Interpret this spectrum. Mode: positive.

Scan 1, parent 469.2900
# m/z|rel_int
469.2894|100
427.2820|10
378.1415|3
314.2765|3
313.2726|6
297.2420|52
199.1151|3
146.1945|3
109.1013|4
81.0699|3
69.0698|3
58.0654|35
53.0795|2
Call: C27H42NaO5+; most likely C27H42O5 as [M+Na]+. No structure assigned. Another ion of the same compound would help confirm this. Retention 422 s.
Peak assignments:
m/z 469.2894 C27H42NaO5+ precursor
m/z 427.2820 C25H40NaO4+ loss of C2H2O
m/z 313.2726 C19H37O3+
m/z 297.2420 C18H33O3+
m/z 109.1013 C8H13+
m/z 81.0699 C6H9+
m/z 69.0698 C5H9+

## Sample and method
Sample origin: Ovis aries
Mass spectrometer: Q Exactive
Preparation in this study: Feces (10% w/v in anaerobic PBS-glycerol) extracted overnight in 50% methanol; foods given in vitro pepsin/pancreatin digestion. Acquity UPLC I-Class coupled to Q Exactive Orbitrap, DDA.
Material: feces
Extract: 50% methanol
Method: LC-MS/MS, Q Exactive, DDA
Data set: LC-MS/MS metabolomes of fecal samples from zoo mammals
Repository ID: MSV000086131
